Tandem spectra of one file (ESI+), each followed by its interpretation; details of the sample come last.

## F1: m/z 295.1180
{"peak_list": [[295.1193, 9, "C15H19O6+ precursor"], [133.0651, 100, "C9H9O+ loss of C6H10O5"], [105.0700, 12, "C8H9+ loss of C7H10O6"], [97.0285, 6, "C5H5O2+ loss of C10H14O4"]]}
Interpretation: The ion is C15H19O6+. It comes off at 17.5 min.

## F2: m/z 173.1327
{"peak_list": [[173.1328, 100, "C13H17+ precursor"], [158.1097, 9, "C12H14+•"], [145.1014, 52, "C11H13+ loss of C2H4"], [144.0933, 8], [143.0860, 14, "C11H11+ loss of C2H6"], [131.0858, 84, "C10H11+ loss of C3H6"], [129.0702, 13, "C10H9+ loss of C3H8"], [128.0624, 7], [119.0857, 13, "C9H11+ loss of C4H6"], [117.0702, 14, "C9H9+ loss of C4H8"], [105.0699, 11, "C8H9+ loss of C5H8"], [91.0544, 13, "C7H7+ loss of C6H10"]]}
Interpretation: The ion is C13H17+. It comes off at 17.5 min.

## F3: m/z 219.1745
{"peak_list": [[219.1737, 10, "C15H23O+ precursor"], [201.1279, 89], [187.1483, 64, "C14H19+ loss of CH4O"], [173.1324, 20, "C13H17+ loss of C2H6O"], [159.1169, 100, "C12H15+ loss of C3H8O"], [145.1013, 23, "C11H13+ loss of C4H10O"], [144.0929, 5], [143.0859, 32], [131.0858, 95, "C10H11+ loss of C5H12O"], [130.0782, 19, "C10H10+•"], [129.0703, 9], [119.0855, 7, "C9H11+ loss of C6H12O"], [117.0702, 9, "C9H9+ loss of C6H14O"], [105.0700, 8, "C8H9+ loss of C7H14O"], [91.0544, 20, "C7H7+ loss of C8H16O"]]}
Interpretation: The ion is C15H23O+. It comes off at 17.6 min.

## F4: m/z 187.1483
{"peak_list": [[187.1484, 100, "C14H19+ precursor"], [159.1172, 73, "C12H15+ loss of C2H4"], [158.1093, 10, "C12H14+•"], [145.1017, 3, "C11H13+ loss of C3H6"], [143.0859, 26, "C11H11+ loss of C3H8"], [131.0858, 56, "C10H11+ loss of C4H8"], [130.0782, 4], [129.0698, 4, "C10H9+ loss of C4H10"], [105.0702, 8, "C8H9+ loss of C6H10"], [91.0543, 4, "C7H7+ loss of C7H12"]]}
Interpretation: The ion is C14H19+. It comes off at 17.6 min.

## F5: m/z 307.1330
{"peak_list": [[307.1335, 100, "C20H19O3+ precursor"], [277.1233, 55, "C19H17O2+ loss of CH2O"], [221.1356, 5], [178.0787, 5], [143.0855, 17, "C11H11+ loss of C9H8O3"], [131.0858, 6, "C10H11+ loss of C10H8O3"], [129.0703, 5, "C10H9+ loss of C10H10O3"], [128.0621, 6, "C10H8+•"], [117.0699, 16, "C9H9+ loss of C11H10O3"], [105.0699, 20, "C8H9+"], [105.0338, 55, "C7H5O+"], [91.0541, 8, "C7H7+"], [84.0808, 4], [56.0034, 4]]}
Interpretation: The ion is C20H19O3+. It comes off at 17.6 min.

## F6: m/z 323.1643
{"peak_list": [[323.1648, 100, "C21H23O3+ precursor"], [313.6686, 2], [237.1289, 14], [237.0278, 2], [194.1095, 3, "C15H14+•"], [175.0752, 29, "C11H11O2+ loss of C10H12O"], [119.0857, 8, "C9H11+"], [117.0703, 2, "C9H9+"], [105.0702, 3, "C8H9+"], [91.0545, 8, "C7H7+"], [84.8679, 1], [75.0835, 2], [71.0242, 2]]}
Interpretation: The ion is C21H23O3+. It comes off at 17.7 min.

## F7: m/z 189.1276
{"peak_list": [[189.1276, 100, "C13H17O+ precursor"], [171.1170, 20, "C13H15+ loss of H2O"], [161.1325, 12, "C12H17+ loss of CO"], [159.1172, 4, "C12H15+ loss of CH2O"], [156.0937, 8], [147.1170, 52, "C11H15+ loss of C2H2O"], [147.0808, 11, "C10H11O+ loss of C3H6"], [145.1014, 99, "C11H13+ loss of C2H4O"], [143.0854, 14, "C11H11+ loss of C2H6O"], [133.1014, 32, "C10H13+ loss of C3H4O"], [131.0855, 18, "C10H11+ loss of C3H6O"], [130.0780, 16, "C10H10+•"], [129.0702, 12, "C10H9+ loss of C3H8O"], [128.0623, 8], [119.0858, 35, "C9H11+ loss of C4H6O"], [117.0702, 10, "C9H9+ loss of C4H8O"], [105.0701, 38, "C8H9+ loss of C5H8O"], [91.0544, 16, "C7H7+ loss of C6H10O"]]}
Interpretation: The ion is C13H17O+. It comes off at 17.7 min.

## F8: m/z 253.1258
{"peak_list": [[253.1258, 100, "C14H21O2S+ precursor"], [225.0947, 6, "C12H17O2S+ loss of C2H4"], [191.1424, 1], [189.1637, 6, "C14H21+ loss of O2S"], [163.1116, 1, "C11H15O+ loss of C3H6OS"], [161.1326, 6, "C12H17+ loss of C2H4O2S"], [159.1167, 3, "C12H15+ loss of C2H6O2S"], [147.1170, 1, "C11H15+ loss of C3H6O2S"], [145.1010, 1, "C11H13+ loss of C3H8O2S"], [133.1015, 18, "C10H13+ loss of C4H8O2S"], [131.0853, 5, "C10H11+ loss of C4H10O2S"], [119.0856, 7, "C9H11+ loss of C5H10O2S"], [105.0701, 19, "C8H9+ loss of C6H12O2S"], [91.0543, 2, "C7H7+ loss of C7H14O2S"], [55.0548, 1, "C4H7+ loss of C10H14O2S"]]}
Interpretation: The ion is C14H21O2S+. It comes off at 17.8 min.

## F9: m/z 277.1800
{"peak_list": [[277.1799, 14, "C17H25O3+ precursor"], [233.1328, 11], [221.1175, 100, "C13H17O3+ loss of C4H8"], [221.0968, 5], [203.1063, 9, "C13H15O2+ loss of C4H10O"], [165.0548, 65, "C9H9O3+ loss of C8H16"], [147.0442, 42, "C9H7O2+ loss of C8H18O"], [119.0493, 11, "C8H7O+ loss of C9H18O2"], [57.0703, 46, "C4H9+"]]}
Interpretation: The ion is C17H25O3+. Likely class: Cinnamic acids and derivatives. It comes off at 17.8 min.

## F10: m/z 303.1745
{"peak_list": [[303.1748, 100, "C22H23O+ precursor"], [285.1652, 8, "C22H21+ loss of H2O"], [259.1487, 15, "C20H19+ loss of C2H4O"], [245.1321, 5, "C19H17+ loss of C3H6O"], [244.1249, 16, "C19H16+•"], [243.1170, 8, "C19H15+ loss of C3H8O"], [230.1093, 5, "C18H14+•"], [229.1016, 18, "C18H13+ loss of C4H10O"], [221.2688, 4], [215.0880, 5], [203.0140, 4]]}
Interpretation: The ion is C22H23O+. It comes off at 17.8 min.

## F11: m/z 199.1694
{"peak_list": [[181.1586, 7, "C12H21O+ loss of H2O"], [158.1546, 11], [111.1170, 81, "C8H15+ loss of C4H8O2"], [83.0858, 6, "C6H11+ loss of C6H12O2"], [74.0966, 14], [69.0701, 100, "C5H9+ loss of C7H14O2"], [57.0703, 11, "C4H9+ loss of C8H14O2"], [55.0547, 14, "C4H7+ loss of C8H16O2"]]}
Interpretation: The ion is C12H23O2+. It comes off at 17.9 min.

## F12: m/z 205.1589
{"peak_list": [[205.1589, 16, "C14H21O+ precursor"], [187.1485, 100, "C14H19+ loss of H2O"], [175.1485, 8, "C13H19+ loss of CH2O"], [163.1119, 18, "C11H15O+ loss of C3H6"], [159.1171, 18, "C12H15+ loss of C2H6O"], [149.0233, 7], [145.1015, 33, "C11H13+ loss of C3H8O"], [143.0862, 13, "C11H11+ loss of C3H10O"], [133.1015, 31, "C10H13+ loss of C4H8O"], [131.0858, 36, "C10H11+ loss of C4H10O"], [130.0780, 10], [129.0703, 7], [119.0859, 11, "C9H11+ loss of C5H10O"], [117.0703, 11, "C9H9+ loss of C5H12O"], [115.0543, 6], [107.0855, 12, "C8H11+ loss of C6H10O"], [105.0701, 16, "C8H9+ loss of C6H12O"], [93.0702, 14, "C7H9+ loss of C7H12O"], [91.0545, 17, "C7H7+ loss of C7H14O"], [79.0545, 6, "C6H7+ loss of C8H14O"]]}
Interpretation: The ion is C14H21O+. It comes off at 17.9 min.
Candidates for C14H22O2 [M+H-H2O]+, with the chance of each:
1-[3-(2-hydroxy-2-methylpropyl)phenyl]-2-methylpropan-2-ol, CC(C)(O)Cc1cccc(CC(C)(C)O)c1: 0.06
1-[4-(2-hydroxy-2-methylpropyl)phenyl]-2-methylpropan-2-ol, CC(C)(O)Cc1ccc(CC(C)(C)O)cc1: 0.04
1-[4-(1-hydroxy-2-methylpropyl)phenyl]-2-methylpropan-1-ol, CC(C)C(O)c1ccc(C(O)C(C)C)cc1: 0.03
something else: 0.87

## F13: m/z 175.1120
{"peak_list": [[175.1122, 18, "C12H15O+ precursor"], [147.1170, 71, "C11H15+ loss of CO"], [145.1017, 6, "C11H13+ loss of CH2O"], [133.1014, 42, "C10H13+ loss of C2H2O"], [131.0858, 10, "C10H11+ loss of C2H4O"], [119.0858, 100, "C9H11+ loss of C3H4O"], [117.0699, 11, "C9H9+ loss of C3H6O"], [105.0701, 19, "C8H9+ loss of C4H6O"], [91.0545, 17, "C7H7+ loss of C5H8O"]]}
Interpretation: The ion is C12H15O+. It comes off at 17.9 min.

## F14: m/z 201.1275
{"peak_list": [[201.1279, 100, "C14H17O+ precursor"], [183.1173, 20, "C14H15+ loss of H2O"], [173.1330, 20, "C13H17+ loss of CO"], [171.1160, 9], [168.0935, 34, "C13H12+•"], [157.1012, 8, "C12H13+ loss of C2H4O"], [155.0853, 24, "C12H11+ loss of C2H6O"], [153.0704, 11, "C12H9+ loss of C2H8O"], [145.1011, 21, "C11H13+ loss of C3H4O"], [143.0857, 27, "C11H11+ loss of C3H6O"], [142.0778, 10, "C11H10+•"], [141.0706, 7, "C11H9+ loss of C3H8O"], [131.0860, 34, "C10H11+ loss of C4H6O"], [129.0700, 20, "C10H9+ loss of C4H8O"], [128.1434, 7], [128.0618, 6, "C10H8+•"], [118.0411, 6, "C8H6O+•"], [117.0703, 8, "C9H9+ loss of C5H8O"], [105.0696, 7, "C8H9+ loss of C6H8O"], [91.0542, 8, "C7H7+ loss of C7H10O"], [80.9470, 5]]}
Interpretation: The ion is C14H17O+. It comes off at 17.9 min.

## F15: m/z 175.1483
{"peak_list": [[175.1484, 90, "C13H19+ precursor"], [147.1170, 87, "C11H15+ loss of C2H4"], [145.1014, 6, "C11H13+ loss of C2H6"], [133.1013, 53, "C10H13+ loss of C3H6"], [131.0857, 13, "C10H11+ loss of C3H8"], [119.0858, 100, "C9H11+ loss of C4H8"], [117.0700, 10, "C9H9+ loss of C4H10"], [105.0700, 17, "C8H9+ loss of C5H10"], [91.0542, 11, "C7H7+ loss of C6H12"]]}
Interpretation: The ion is C13H19+. It comes off at 18.0 min.

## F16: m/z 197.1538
{"peak_list": [[197.1539, 100, "C12H21O2+ precursor"], [179.1433, 14, "C12H19O+ loss of H2O"], [151.1483, 17, "C11H19+ loss of CH2O2"], [141.0911, 25, "C8H13O2+ loss of C4H8"], [139.1121, 2, "C9H15O+ loss of C3H6O"], [137.0963, 8, "C9H13O+ loss of C3H8O"], [123.0811, 4, "C8H11O+ loss of C4H10O"], [121.1011, 3, "C9H13+ loss of C3H8O2"], [109.1015, 25, "C8H13+ loss of C4H8O2"], [95.0858, 12, "C7H11+ loss of C5H10O2"], [83.0858, 8, "C6H11+ loss of C6H10O2"], [83.0495, 6, "C5H7O+ loss of C7H14O"], [81.0699, 3, "C6H9+ loss of C6H12O2"], [69.0701, 3, "C5H9+ loss of C7H12O2"], [67.0545, 8, "C5H7+ loss of C7H14O2"], [59.0494, 2, "C3H7O+ loss of C9H14O"], [57.0703, 48, "C4H9+ loss of C8H12O2"], [55.0547, 3, "C4H7+ loss of C8H14O2"]]}
Interpretation: Ion C12H21O2+, likely [M+H]+ of C12H20O2; structure open. It comes off at 18.1 min.
Candidates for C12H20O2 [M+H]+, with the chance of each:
3,4,5-Trimethyl-5-pentyl-5H-furan-2-one, CCCCCC1(C)OC(=O)C(C)=C1C: 0.05
5-(2,2-dimethylpropyl)-2,2,4-trimethylfuran-3-one, CC1=C(CC(C)(C)C)OC(C)(C)C1=O: 0.04
2,4-ditert-butyl-2H-furan-5-one, CC(C)(C)C1=CC(C(C)(C)C)OC1=O: 0.03
2,3-ditert-butyl-2H-furan-5-one, CC(C)(C)C1=CC(=O)OC1C(C)(C)C: 0.03
something else: 0.85

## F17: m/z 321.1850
{"peak_list": [[321.1841, 100, "C22H25O2+ precursor"], [303.1741, 17, "C22H23O+ loss of H2O"], [291.1744, 15, "C21H23O+ loss of CH2O"], [277.1600, 41, "C20H21O+ loss of C2H4O"], [263.1431, 25, "C19H19O+ loss of C3H6O"], [259.1490, 17, "C20H19+ loss of C2H6O2"], [245.1326, 18, "C19H17+ loss of C3H8O2"], [233.1322, 33, "C18H17+ loss of C4H8O2"], [219.1175, 33, "C17H15+ loss of C5H10O2"], [175.1122, 9, "C12H15O+ loss of C10H10O"], [173.0963, 37, "C12H13O+ loss of C10H12O"], [161.0963, 82, "C11H13O+ loss of C11H12O"], [159.0801, 28, "C11H11O+ loss of C11H14O"], [145.1016, 8, "C11H13+ loss of C11H12O2"], [143.0857, 27, "C11H11+ loss of C11H14O2"], [133.1013, 8, "C10H13+ loss of C12H12O2"], [131.0855, 24, "C10H11+ loss of C12H14O2"], [128.0616, 27, "C10H8+•"], [119.0858, 82, "C9H11+"], [117.0702, 20, "C9H9+"], [105.0700, 81, "C8H9+"], [91.0544, 43, "C7H7+"]]}
Interpretation: The ion is C22H25O2+. It comes off at 18.1 min.

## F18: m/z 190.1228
{"peak_list": [[190.1229, 61, "C12H16NO+ precursor"], [172.1124, 32, "C12H14N+ loss of H2O"], [148.1123, 100, "C10H14N+ loss of C2H2O"], [144.0809, 10, "C10H10N+ loss of C2H6O"], [143.0731, 19, "C10H9N+•"], [120.0810, 21, "C8H10N+ loss of C4H6O"], [119.0732, 15, "C8H9N+•"]]}
Interpretation: Ion C12H16NO+, likely [M+H]+ of C12H15NO; structure open. It comes off at 18.2 min.

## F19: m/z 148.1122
{"peak_list": [[148.1123, 100, "C10H14N+ precursor"], [133.0890, 1], [123.9642, 2], [120.0811, 35, "C8H10N+ loss of C2H4"], [119.0732, 33, "C8H9N+•"], [118.0652, 2, "C8H8N+ loss of C2H6"], [106.0653, 2, "C7H8N+ loss of C3H6"], [91.0543, 5, "C7H7+ loss of C3H7N"]]}
Interpretation: The ion is C10H14N+. It comes off at 18.2 min.

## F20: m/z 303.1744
{"peak_list": [[303.1747, 100, "C22H23O+ precursor"], [285.1642, 7, "C22H21+ loss of H2O"], [273.1643, 2, "C21H21+ loss of CH2O"], [270.1412, 3, "C21H18+•"], [259.1482, 16, "C20H19+ loss of C2H4O"], [258.1407, 4, "C20H18+•"], [257.1328, 3, "C20H17+ loss of C2H6O"], [255.1173, 3, "C20H15+ loss of C2H8O"], [245.1330, 10, "C19H17+ loss of C3H6O"], [244.1249, 18, "C19H16+•"], [243.1173, 5, "C19H15+ loss of C3H8O"], [242.1086, 1], [232.1236, 1], [231.1168, 5, "C18H15+ loss of C4H8O"], [230.1096, 10, "C18H14+•"], [229.1015, 16, "C18H13+ loss of C4H10O"], [228.0934, 1], [217.1011, 1, "C17H13+ loss of C5H10O"], [216.0938, 3, "C17H12+•"], [215.0857, 5, "C17H11+ loss of C5H12O"], [202.0792, 1], [159.0802, 1, "C11H11O+ loss of C11H12"]]}
Interpretation: The ion is C22H23O+. It comes off at 18.2 min.

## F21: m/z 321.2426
{"peak_list": [[321.2431, 100, "C20H33O3+ precursor"], [303.3053, 6], [303.1744, 5], [279.1751, 5], [277.1594, 9], [259.1482, 4], [233.1315, 3], [231.1175, 5], [205.1017, 4], [179.1434, 16, "C12H19O+ loss of C8H14O2"], [161.0965, 6, "C11H13O+ loss of C9H20O2"], [143.0857, 5, "C11H11+ loss of C9H22O3"], [123.0807, 17, "C8H11O+ loss of C12H22O2"], [119.0860, 6, "C9H11+"], [109.0650, 7, "C7H9O+"], [105.0701, 5, "C8H9+"], [95.0857, 8, "C7H11+"], [91.0544, 4, "C7H7+"], [81.0701, 5, "C6H9+"], [69.0702, 7, "C5H9+"], [57.0703, 4, "C4H9+"], [55.0548, 7, "C4H7+"]]}
Interpretation: The ion is C20H33O3+. It comes off at 18.2 min.

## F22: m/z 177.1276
{"peak_list": [[177.1277, 30, "C12H17O+ precursor"], [149.1328, 100, "C11H17+ loss of CO"], [134.1092, 18, "C10H14+•"], [133.1014, 38, "C10H13+ loss of C2H4O"], [121.1014, 7, "C9H13+ loss of C3H4O"], [119.0855, 8, "C9H11+ loss of C3H6O"], [105.0702, 11, "C8H9+ loss of C4H8O"], [91.0544, 6, "C7H7+ loss of C5H10O"]]}
Interpretation: The ion is C12H17O+. It comes off at 18.2 min.

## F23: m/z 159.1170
{"peak_list": [[159.1170, 100, "C12H15+ precursor"], [157.1006, 5], [144.0935, 87, "C11H12+•"], [143.0855, 8, "C11H11+ loss of CH4"], [131.0857, 66, "C10H11+ loss of C2H4"], [130.0781, 9, "C10H10+•"], [129.0701, 76, "C10H9+ loss of C2H6"], [128.0622, 9], [119.0857, 40, "C9H11+ loss of C3H4"], [117.0702, 30, "C9H9+ loss of C3H6"], [116.0624, 5], [115.0544, 7, "C9H7+ loss of C3H8"], [105.0702, 25, "C8H9+ loss of C4H6"], [91.0544, 24, "C7H7+ loss of C5H8"], [76.9331, 4]]}
Interpretation: The ion is C12H15+. It comes off at 18.3 min.

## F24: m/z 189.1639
{"peak_list": [[189.1640, 100, "C14H21+ precursor"], [161.1327, 12, "C12H17+ loss of C2H4"], [161.0963, 8], [147.1170, 56, "C11H15+ loss of C3H6"], [147.0807, 7], [145.1017, 7, "C11H13+ loss of C3H8"], [143.0859, 6], [133.1014, 72, "C10H13+ loss of C4H8"], [131.0858, 10, "C10H11+ loss of C4H10"], [119.0857, 34, "C9H11+ loss of C5H10"], [117.0701, 8, "C9H9+ loss of C5H12"], [105.0701, 32, "C8H9+ loss of C6H12"], [91.0545, 10, "C7H7+ loss of C7H14"], [57.0703, 8, "C4H9+ loss of C10H12"]]}
Interpretation: The ion is C14H21+. It comes off at 18.3 min.

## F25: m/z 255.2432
{"peak_list": [[255.2437, 100, "C15H31N2O+ precursor"], [156.1377, 5, "C9H18NO+ loss of C6H13N"], [135.9294, 6], [130.1592, 61, "C8H20N+ loss of C7H11NO"], [74.0964, 6, "C4H12N+ loss of C11H19NO"], [57.0703, 13, "C4H9+ loss of C11H22N2O"]]}
Interpretation: Ion C15H31N2O+, likely [M+H]+ of C15H30N2O; structure open. It comes off at 18.3 min.
Candidates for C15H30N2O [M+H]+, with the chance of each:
3-cyclohexyl-1,1-bis(2-methylpropyl)urea, CC(C)CN(CC(C)C)C(=O)NC1CCCCC1: 0.34
1,1-dibutyl-3-cyclohexylurea, CCCCN(CCCC)C(=O)NC1CCCCC1: 0.14
something else: 0.52

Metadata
Organism or sample type: Camellia sinensis
MS platform: Thermo Q-Exactive Focus
Material: dark tea leaves
Title: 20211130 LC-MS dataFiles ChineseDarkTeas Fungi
